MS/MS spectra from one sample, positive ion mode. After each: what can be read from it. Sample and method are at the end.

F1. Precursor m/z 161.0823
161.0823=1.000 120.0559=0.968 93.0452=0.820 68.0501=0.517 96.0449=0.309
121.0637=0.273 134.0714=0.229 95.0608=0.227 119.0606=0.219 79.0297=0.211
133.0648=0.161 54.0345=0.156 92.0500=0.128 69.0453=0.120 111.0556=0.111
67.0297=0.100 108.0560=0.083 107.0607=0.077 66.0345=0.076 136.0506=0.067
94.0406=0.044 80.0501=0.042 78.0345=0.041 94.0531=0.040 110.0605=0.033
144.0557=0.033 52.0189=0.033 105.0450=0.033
Ion formula C8H9N4+; adduct and structure open. Estimated probability 1.00. It comes off at 8 s.
Peak assignments: m/z 54.0345 C3H4N+; m/z 66.0345 C4H4N+; m/z 67.0297 C3H3N2+; m/z 68.0501 C4H6N+; m/z 69.0453 C3H5N2+; m/z 78.0345 C5H4N+; m/z 79.0297 C4H3N2+; m/z 80.0501 C5H6N+; m/z 92.0500 C6H6N+; m/z 93.0452 C5H5N2+; m/z 94.0406 C4H4N3+; m/z 95.0608 C5H7N2+; m/z 107.0607 C6H7N2+; m/z 108.0560 C5H6N3+; m/z 119.0606 C7H7N2+; m/z 120.0559 C6H6N3+; m/z 121.0637 C6H7N3+•; m/z 134.0714 C7H8N3+; m/z 161.0823 precursor

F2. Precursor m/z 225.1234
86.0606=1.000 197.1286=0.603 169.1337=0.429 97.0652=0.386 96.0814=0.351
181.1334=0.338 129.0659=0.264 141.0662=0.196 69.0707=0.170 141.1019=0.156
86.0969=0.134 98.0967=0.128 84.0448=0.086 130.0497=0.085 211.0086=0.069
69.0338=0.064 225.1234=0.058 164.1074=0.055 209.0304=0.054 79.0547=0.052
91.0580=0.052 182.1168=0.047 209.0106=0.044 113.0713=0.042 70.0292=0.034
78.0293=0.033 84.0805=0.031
Ion formula C11H17N2O3+; adduct and structure open. Estimated probability 1.00. It comes off at 9 s.
Peak assignments: m/z 69.0338 C4H5O+; m/z 69.0707 C5H9+; m/z 79.0547 C6H7+; m/z 84.0448 C4H6NO+; m/z 86.0606 C4H8NO+; m/z 86.0969 C5H12N+; m/z 96.0814 C6H10N+; m/z 97.0652 C6H9O+; m/z 98.0967 C6H12N+; m/z 113.0713 C5H9N2O+; m/z 129.0659 C5H9N2O2+; m/z 130.0497 C5H8NO3+; m/z 141.0662 C6H9N2O2+; m/z 141.1019 C7H13N2O+; m/z 164.1074 C10H14NO+; m/z 169.1337 C9H17N2O+; m/z 181.1334 C10H17N2O+; m/z 197.1286 C10H17N2O2+; m/z 225.1234 precursor

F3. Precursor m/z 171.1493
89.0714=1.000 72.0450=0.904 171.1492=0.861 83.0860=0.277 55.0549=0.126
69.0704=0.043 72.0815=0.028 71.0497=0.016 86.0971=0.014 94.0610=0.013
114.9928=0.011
Likely formula C9H18N2O ([M+H]+, ion C9H19N2O+). Estimated probability 0.90. It comes off at 19 s.
Peak assignments: m/z 55.0549 C4H7+; m/z 69.0704 C5H9+; m/z 72.0450 C3H6NO+; m/z 83.0860 C6H11+; m/z 89.0714 C3H9N2O+; m/z 171.1492 precursor
Possible structures for C9H18N2O [M+H]+ (probability): 3-Cyclohexyl-1,1-dimethylurea, CN(C)C(=O)NC1CCCCC1 (0.14); something else (0.86)

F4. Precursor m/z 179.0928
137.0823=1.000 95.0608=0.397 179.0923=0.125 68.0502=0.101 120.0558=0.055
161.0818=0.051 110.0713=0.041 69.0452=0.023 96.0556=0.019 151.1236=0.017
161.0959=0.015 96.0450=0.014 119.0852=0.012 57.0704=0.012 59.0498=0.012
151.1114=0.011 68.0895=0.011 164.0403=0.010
Ion formula C8H11N4O+; adduct and structure open. Estimated probability 1.00. It comes off at 24 s.
Peak assignments: m/z 68.0502 C4H6N+; m/z 95.0608 C5H7N2+; m/z 110.0713 C5H8N3+; m/z 120.0558 C6H6N3+; m/z 137.0823 C6H9N4+; m/z 161.0818 C8H9N4+; m/z 179.0923 precursor

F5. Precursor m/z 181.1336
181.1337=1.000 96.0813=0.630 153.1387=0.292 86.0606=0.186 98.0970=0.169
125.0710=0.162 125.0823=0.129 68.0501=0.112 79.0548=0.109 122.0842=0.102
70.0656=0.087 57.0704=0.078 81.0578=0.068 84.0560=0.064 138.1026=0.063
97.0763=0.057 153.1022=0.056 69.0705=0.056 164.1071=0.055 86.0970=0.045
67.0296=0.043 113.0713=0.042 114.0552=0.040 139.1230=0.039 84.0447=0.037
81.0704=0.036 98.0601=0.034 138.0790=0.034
Ion formula C10H17N2O+; adduct and structure open. Estimated probability 0.99. It comes off at 24 s.
Peak assignments: m/z 57.0704 C4H9+; m/z 67.0296 C3H3N2+; m/z 68.0501 C4H6N+; m/z 69.0705 C5H9+; m/z 70.0656 C4H8N+; m/z 79.0548 C6H7+; m/z 81.0704 C6H9+; m/z 84.0447 C4H6NO+; m/z 86.0606 C4H8NO+; m/z 86.0970 C5H12N+; m/z 96.0813 C6H10N+; m/z 97.0763 C5H9N2+; m/z 98.0601 C5H8NO+; m/z 98.0970 C6H12N+; m/z 113.0713 C5H9N2O+; m/z 122.0842 C7H10N2+•; m/z 125.0710 C6H9N2O+; m/z 139.1230 C8H15N2+; m/z 153.1022 C8H13N2O+; m/z 153.1387 C9H17N2+; m/z 164.1071 C10H14NO+; m/z 181.1337 precursor

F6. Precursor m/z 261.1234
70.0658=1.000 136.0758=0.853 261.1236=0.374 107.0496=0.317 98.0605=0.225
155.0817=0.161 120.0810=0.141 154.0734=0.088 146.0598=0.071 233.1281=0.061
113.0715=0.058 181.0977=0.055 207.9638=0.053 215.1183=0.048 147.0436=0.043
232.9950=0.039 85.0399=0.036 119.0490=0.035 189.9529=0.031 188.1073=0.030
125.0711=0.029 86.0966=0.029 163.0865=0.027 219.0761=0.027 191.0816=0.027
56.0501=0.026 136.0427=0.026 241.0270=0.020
Putatively cyclo(tyrosyl-prolyl) (C14H16N2O3, [M+H]+): O=C1C(Cc2ccc(O)cc2)N=C(O)C2CCCN12. Compound class: Organic acids and derivatives > Carboxylic acids and derivatives. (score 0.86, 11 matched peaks). It comes off at 33 s.
Peak assignments: m/z 70.0658 C4H8N+ pyrrolinium (proline/pyrrolidine immonium); m/z 98.0605 C5H8NO+; m/z 107.0496 C7H7O+ hydroxybenzyl; m/z 113.0715 C5H9N2O+; m/z 119.0490 C8H7O+; m/z 136.0758 C8H10NO+ tyrosine immonium; m/z 147.0436 C9H7O2+; m/z 155.0817 C7H11N2O2+ (*C1N=C(O)C2CCCN2C1=O); m/z 188.1073 C12H14NO+; m/z 233.1281 C13H17N2O2+; m/z 261.1236 precursor

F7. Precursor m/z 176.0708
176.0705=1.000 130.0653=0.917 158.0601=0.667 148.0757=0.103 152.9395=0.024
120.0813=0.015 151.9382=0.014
Likely formula C10H9NO2 ([M+H]+, ion C10H10NO2+). Estimated probability 0.95. It comes off at 34 s.
Peak assignments: m/z 130.0653 C9H8N+; m/z 148.0757 C9H10NO+; m/z 158.0601 C10H8NO+; m/z 176.0705 precursor

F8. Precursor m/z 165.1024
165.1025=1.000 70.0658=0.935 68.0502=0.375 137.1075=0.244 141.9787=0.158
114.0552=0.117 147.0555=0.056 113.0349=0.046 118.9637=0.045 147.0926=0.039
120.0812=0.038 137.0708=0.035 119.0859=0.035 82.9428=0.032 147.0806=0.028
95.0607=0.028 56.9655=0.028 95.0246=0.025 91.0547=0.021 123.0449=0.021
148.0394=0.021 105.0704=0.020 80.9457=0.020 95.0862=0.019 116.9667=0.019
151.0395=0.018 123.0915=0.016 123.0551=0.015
Ion formula C9H13N2O+; adduct and structure open. May be an in-source fragment. Estimated probability 0.94. It comes off at 36 s.
Peak assignments: m/z 68.0502 C4H6N+; m/z 70.0658 C4H8N+; m/z 120.0812 C8H10N+; m/z 137.1075 C8H13N2+; m/z 147.0926 C9H11N2+; m/z 165.1025 precursor

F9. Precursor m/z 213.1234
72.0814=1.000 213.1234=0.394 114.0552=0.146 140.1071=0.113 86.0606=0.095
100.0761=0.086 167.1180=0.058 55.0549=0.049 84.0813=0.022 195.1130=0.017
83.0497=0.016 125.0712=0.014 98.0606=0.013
Likely formula C10H16N2O3 ([M+H]+, ion C10H17N2O3+). Class: Carboxylic acids and derivatives. Estimated probability 0.93. It comes off at 37 s.
Peak assignments: m/z 55.0549 C4H7+; m/z 72.0814 C4H10N+; m/z 86.0606 C4H8NO+; m/z 100.0761 C5H10NO+; m/z 114.0552 C5H8NO2+; m/z 140.1071 C8H14NO+; m/z 167.1180 C9H15N2O+; m/z 213.1234 precursor
Possible structures for C10H16N2O3 [M+H]+ (probability): CC(C)C1NC(=O)C2CC(O)CN2C1=O (0.24); CC(C)C1NC(=O)C2C(O)CCN2C1=O (0.09); CC(C)C1N=C(O)C2CCC(O)N2C1=O (in silico) (0.05); something else (0.62)

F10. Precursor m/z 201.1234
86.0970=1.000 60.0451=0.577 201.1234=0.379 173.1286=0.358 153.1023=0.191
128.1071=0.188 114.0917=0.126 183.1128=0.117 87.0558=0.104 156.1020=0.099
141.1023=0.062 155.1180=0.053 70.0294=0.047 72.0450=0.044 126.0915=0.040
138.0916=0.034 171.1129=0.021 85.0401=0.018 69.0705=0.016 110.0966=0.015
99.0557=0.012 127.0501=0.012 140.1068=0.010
Likely formula C9H16N2O3 ([M+H]+, ion C9H17N2O3+). Class: Carboxylic acids and derivatives. Estimated probability 0.90. It comes off at 38 s.
Peak assignments: m/z 60.0451 C2H6NO+; m/z 70.0294 C3H4NO+; m/z 72.0450 C3H6NO+; m/z 86.0970 C5H12N+; m/z 87.0558 C3H7N2O+; m/z 114.0917 C6H12NO+; m/z 128.1071 C7H14NO+; m/z 141.1023 C7H13N2O+; m/z 153.1023 C8H13N2O+; m/z 155.1180 C8H15N2O+; m/z 156.1020 C8H14NO2+; m/z 173.1286 C8H17N2O2+; m/z 183.1128 C9H15N2O2+; m/z 201.1234 precursor
Possible structures (probability): CC(C)CC1N=C(O)C(CO)N=C1O as [M+H]+ (0.30); Cyclo-(Ile-Ser), CCC(C)C1NC(=O)C(CO)NC1=O as [M+H]+ (0.14); Serylleucine, CC(C)CC(NC(=O)C(N)CO)C(=O)O as [M+H-H2O]+ (0.05); something else (0.51)

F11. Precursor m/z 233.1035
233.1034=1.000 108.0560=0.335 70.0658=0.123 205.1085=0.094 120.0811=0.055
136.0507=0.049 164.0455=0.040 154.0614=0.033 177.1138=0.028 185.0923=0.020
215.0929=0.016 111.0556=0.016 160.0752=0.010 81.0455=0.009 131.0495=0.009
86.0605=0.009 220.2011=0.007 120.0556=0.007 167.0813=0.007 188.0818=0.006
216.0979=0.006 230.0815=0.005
Likely formula C11H12N4O2 ([M+H]+, ion C11H13N4O2+). Estimated probability 0.97. It comes off at 39 s.
Peak assignments: m/z 70.0658 C4H8N+; m/z 108.0560 C5H6N3+; m/z 111.0556 C5H7N2O+; m/z 120.0811 C8H10N+; m/z 136.0507 C6H6N3O+; m/z 154.0614 C6H8N3O2+; m/z 164.0455 C7H6N3O2+; m/z 205.1085 C10H13N4O+; m/z 215.0929 C11H11N4O+; m/z 233.1034 precursor
Possible structures for C11H12N4O2 [M+H]+ (probability): O=C1C(=Cc2cnc[nH]2)N=C(O)C2CCCN12 (in silico) (0.21); something else (0.79)

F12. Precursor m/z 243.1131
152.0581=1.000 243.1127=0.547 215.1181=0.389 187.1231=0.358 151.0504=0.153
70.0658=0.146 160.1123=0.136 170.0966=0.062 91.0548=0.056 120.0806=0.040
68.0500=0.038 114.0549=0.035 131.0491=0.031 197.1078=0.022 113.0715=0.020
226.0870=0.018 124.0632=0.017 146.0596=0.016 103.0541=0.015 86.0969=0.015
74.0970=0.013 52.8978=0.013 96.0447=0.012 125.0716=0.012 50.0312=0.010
Ion formula C14H15N2O2+; adduct and structure open. Estimated probability 1.00. It comes off at 40 s.
Peak assignments: m/z 70.0658 C4H8N+; m/z 91.0548 C7H7+; m/z 120.0806 C8H10N+; m/z 151.0504 C7H7N2O2+; m/z 152.0581 C7H8N2O2+•; m/z 160.1123 C11H14N+; m/z 170.0966 C12H12N+; m/z 187.1231 C12H15N2+; m/z 215.1181 C13H15N2O+; m/z 243.1127 precursor
Possible structures for C14H14N2O2 [M+H]+ (probability): cyclo(6,7-en-Pro-Phe), O=C1NC(Cc2ccccc2)C(=O)N2CCC=C12 (0.36); something else (0.64)

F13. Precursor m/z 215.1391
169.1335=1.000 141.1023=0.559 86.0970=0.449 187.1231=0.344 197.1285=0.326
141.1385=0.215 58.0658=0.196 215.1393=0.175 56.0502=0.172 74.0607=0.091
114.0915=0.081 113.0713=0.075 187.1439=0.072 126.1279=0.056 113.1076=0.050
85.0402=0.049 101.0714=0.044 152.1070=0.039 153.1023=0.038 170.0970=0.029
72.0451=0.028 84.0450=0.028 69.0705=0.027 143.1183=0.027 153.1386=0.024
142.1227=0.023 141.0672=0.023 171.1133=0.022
Likely formula C10H18N2O3 ([M+H]+, ion C10H19N2O3+). Estimated probability 0.96. It comes off at 42 s.
Peak assignments: m/z 56.0502 C3H6N+; m/z 58.0658 C3H8N+; m/z 74.0607 C3H8NO+; m/z 85.0402 C3H5N2O+; m/z 86.0970 C5H12N+; m/z 101.0714 C4H9N2O+; m/z 113.0713 C5H9N2O+; m/z 113.1076 C6H13N2+; m/z 114.0915 C6H12NO+; m/z 126.1279 C8H16N+; m/z 141.1023 C7H13N2O+; m/z 141.1385 C8H17N2+; m/z 169.1335 C9H17N2O+; m/z 187.1439 C9H19N2O2+; m/z 197.1285 C10H17N2O2+; m/z 215.1393 precursor
Possible structures for C10H18N2O3 [M+H]+ (probability): CC(C)CC1NC(=O)C(C(C)O)NC1=O (0.16); 3-butan-2-yl-6-(1-hydroxyethyl)piperazine-2,5-dione, CCC(C)C1NC(=O)C(C(C)O)NC1=O (in silico) (0.10); something else (0.74)

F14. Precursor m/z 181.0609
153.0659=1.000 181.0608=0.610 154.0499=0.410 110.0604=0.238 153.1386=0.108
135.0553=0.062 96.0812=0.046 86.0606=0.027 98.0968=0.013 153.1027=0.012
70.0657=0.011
Ion formula C8H9N2O3+; adduct and structure open. Estimated probability 0.99. It comes off at 46 s.
Peak assignments: m/z 110.0604 C6H8NO+; m/z 135.0553 C7H7N2O+; m/z 153.0659 C7H9N2O2+; m/z 154.0499 C7H8NO3+; m/z 181.0608 precursor

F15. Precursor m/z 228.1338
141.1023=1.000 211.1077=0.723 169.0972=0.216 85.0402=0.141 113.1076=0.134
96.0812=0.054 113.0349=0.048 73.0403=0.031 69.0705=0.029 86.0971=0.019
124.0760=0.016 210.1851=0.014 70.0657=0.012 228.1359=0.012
Likely formula C10H17N3O3 ([M+H]+, ion C10H18N3O3+). Class: Carboxylic acids and derivatives. Estimated probability 0.90. It comes off at 48 s.
Peak assignments: m/z 85.0402 C3H5N2O+; m/z 96.0812 C6H10N+; m/z 113.0349 C4H5N2O2+; m/z 113.1076 C6H13N2+; m/z 141.1023 C7H13N2O+; m/z 169.0972 C8H13N2O2+; m/z 211.1077 C10H15N2O3+; m/z 228.1359 precursor
Possible structures for C10H17N3O3 [M+H]+ (probability): Cordycedipeptide A, CCC(C)C1NC(=O)C(CC(N)=O)NC1=O (0.39); CC(C)CC1NC(=O)C(CC(N)=O)NC1=O (0.20); something else (0.41)

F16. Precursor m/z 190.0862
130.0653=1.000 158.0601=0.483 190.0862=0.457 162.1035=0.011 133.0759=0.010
Likely formula C11H11NO2 ([M+H]+, ion C11H12NO2+). Estimated probability 0.92. It comes off at 49 s.
Peak assignments: m/z 130.0653 C9H8N+; m/z 158.0601 C10H8NO+; m/z 190.0862 precursor
Possible structures for C11H11NO2 [M+H]+ (probability): methyl 1-methyl-1H-indole-3-carboxylate, COC(=O)c1cn(C)c2ccccc12 (0.06); 5-(methoxymethyl)quinolin-8-ol, COCc1ccc(O)c2ncccc12 (0.04); something else (0.90)

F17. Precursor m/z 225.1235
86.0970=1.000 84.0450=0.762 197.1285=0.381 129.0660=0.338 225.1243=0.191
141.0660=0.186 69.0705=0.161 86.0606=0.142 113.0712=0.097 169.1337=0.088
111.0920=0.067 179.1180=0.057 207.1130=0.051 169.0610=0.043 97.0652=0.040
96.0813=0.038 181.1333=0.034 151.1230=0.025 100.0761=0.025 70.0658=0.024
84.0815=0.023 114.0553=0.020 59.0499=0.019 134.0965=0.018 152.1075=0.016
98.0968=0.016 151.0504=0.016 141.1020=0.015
Ion formula C11H17N2O3+; adduct and structure open. Estimated probability 1.00. It comes off at 55 s.
Peak assignments: m/z 69.0705 C5H9+; m/z 84.0450 C4H6NO+; m/z 86.0606 C4H8NO+; m/z 86.0970 C5H12N+; m/z 111.0920 C6H11N2+; m/z 113.0712 C5H9N2O+; m/z 129.0660 C5H9N2O2+; m/z 141.0660 C6H9N2O2+; m/z 169.0610 C7H9N2O3+; m/z 169.1337 C9H17N2O+; m/z 179.1180 C10H15N2O+; m/z 197.1285 C10H17N2O2+; m/z 207.1130 C11H15N2O2+; m/z 225.1243 precursor

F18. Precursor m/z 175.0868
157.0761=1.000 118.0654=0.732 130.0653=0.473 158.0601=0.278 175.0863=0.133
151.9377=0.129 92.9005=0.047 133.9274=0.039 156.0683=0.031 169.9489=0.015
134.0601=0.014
Likely formula C10H10N2O ([M+H]+, ion C10H11N2O+). Estimated probability 1.00. It comes off at 55 s.
Peak assignments: m/z 118.0654 C8H8N+; m/z 130.0653 C9H8N+; m/z 157.0761 C10H9N2+; m/z 158.0601 C10H8NO+; m/z 175.0863 precursor
Possible structures for C10H10N2O [M+H]+ (probability): 2-amino-1-(1H-indol-3-yl)ethanone, NCC(=O)c1c[nH]c2ccccc12 (0.18); something else (0.82)

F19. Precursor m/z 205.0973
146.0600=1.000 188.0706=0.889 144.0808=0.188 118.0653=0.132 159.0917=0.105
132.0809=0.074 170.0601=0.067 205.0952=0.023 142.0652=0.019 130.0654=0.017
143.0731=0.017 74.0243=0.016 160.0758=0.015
Neutral formula C11H12N2O2 ([M+H]+); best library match Tryptophan, SMILES NC(Cc1c[nH]c2ccccc12)C(=O)O. The isomer O=C(O)CNCc1c[nH]c2ccccc12 fits about as well. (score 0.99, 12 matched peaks). It comes off at 56 s.
Peak assignments: m/z 74.0243 C2H4NO2+; m/z 118.0653 C8H8N+; m/z 130.0654 C9H8N+; m/z 132.0809 C9H10N+; m/z 142.0652 C10H8N+; m/z 144.0808 C10H10N+; m/z 146.0600 C9H8NO+; m/z 159.0917 C10H11N2+; m/z 160.0758 C10H10NO+; m/z 170.0601 C11H8NO+; m/z 188.0706 C11H10NO2+; m/z 205.0952 precursor

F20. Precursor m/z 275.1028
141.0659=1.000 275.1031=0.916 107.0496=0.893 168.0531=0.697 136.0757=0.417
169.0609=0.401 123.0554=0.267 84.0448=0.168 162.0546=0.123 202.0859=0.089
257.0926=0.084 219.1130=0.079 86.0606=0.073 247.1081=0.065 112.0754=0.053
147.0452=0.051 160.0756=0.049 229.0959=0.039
Likely formula C14H14N2O4 ([M+H]+, ion C14H15N2O4+). Class: Carboxylic acids and derivatives. Estimated probability 0.70. It comes off at 56 s.
Peak assignments: m/z 84.0448 C4H6NO+; m/z 86.0606 C4H8NO+; m/z 107.0496 C7H7O+; m/z 112.0754 C6H10NO+; m/z 123.0554 C6H7N2O+; m/z 136.0757 C8H10NO+; m/z 141.0659 C6H9N2O2+; m/z 147.0452 C9H7O2+; m/z 160.0756 C10H10NO+; m/z 162.0546 C9H8NO2+; m/z 168.0531 C7H8N2O3+•; m/z 169.0609 C7H9N2O3+; m/z 202.0859 C12H12NO2+; m/z 219.1130 C12H15N2O2+; m/z 247.1081 C13H15N2O3+; m/z 257.0926 C14H13N2O3+; m/z 275.1031 precursor
Possible structures for C14H14N2O4 [M+H]+ (probability): O=C1NC(Cc2ccc(O)cc2)C(=O)N2CC(O)C=C12 (in silico) (0.15); something else (0.85)

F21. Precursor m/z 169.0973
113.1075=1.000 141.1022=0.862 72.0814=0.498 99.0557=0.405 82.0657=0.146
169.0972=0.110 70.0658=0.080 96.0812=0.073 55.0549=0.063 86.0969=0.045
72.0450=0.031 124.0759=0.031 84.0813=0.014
Ion formula C8H13N2O2+; adduct and structure open. May be an in-source fragment. Estimated probability 1.00. It comes off at 56 s.
Peak assignments: m/z 55.0549 C4H7+; m/z 70.0658 C4H8N+; m/z 72.0814 C4H10N+; m/z 82.0657 C5H8N+; m/z 86.0969 C5H12N+; m/z 96.0812 C6H10N+; m/z 99.0557 C4H7N2O+; m/z 113.1075 C6H13N2+; m/z 141.1022 C7H13N2O+; m/z 169.0972 precursor

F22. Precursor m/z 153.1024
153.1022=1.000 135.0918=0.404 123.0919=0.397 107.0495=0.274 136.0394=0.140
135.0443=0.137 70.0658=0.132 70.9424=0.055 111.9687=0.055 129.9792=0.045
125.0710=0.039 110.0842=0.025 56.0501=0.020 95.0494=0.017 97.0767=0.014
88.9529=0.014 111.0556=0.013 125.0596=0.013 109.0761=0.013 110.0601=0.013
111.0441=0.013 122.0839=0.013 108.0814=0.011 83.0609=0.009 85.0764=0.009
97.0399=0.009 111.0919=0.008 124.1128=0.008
Ion formula C8H13N2O+; adduct and structure open. Estimated probability 0.97. It comes off at 57 s.
Peak assignments: m/z 56.0501 C3H6N+; m/z 70.0658 C4H8N+; m/z 95.0494 C6H7O+; m/z 107.0495 C7H7O+; m/z 123.0919 C7H11N2+; m/z 125.0710 C6H9N2O+; m/z 135.0918 C8H11N2+; m/z 153.1022 precursor

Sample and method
Organism: Bacillus subtilis
Treatment: untreated control
Title: ChemProp2-Xenobiotic Metabolism
Repository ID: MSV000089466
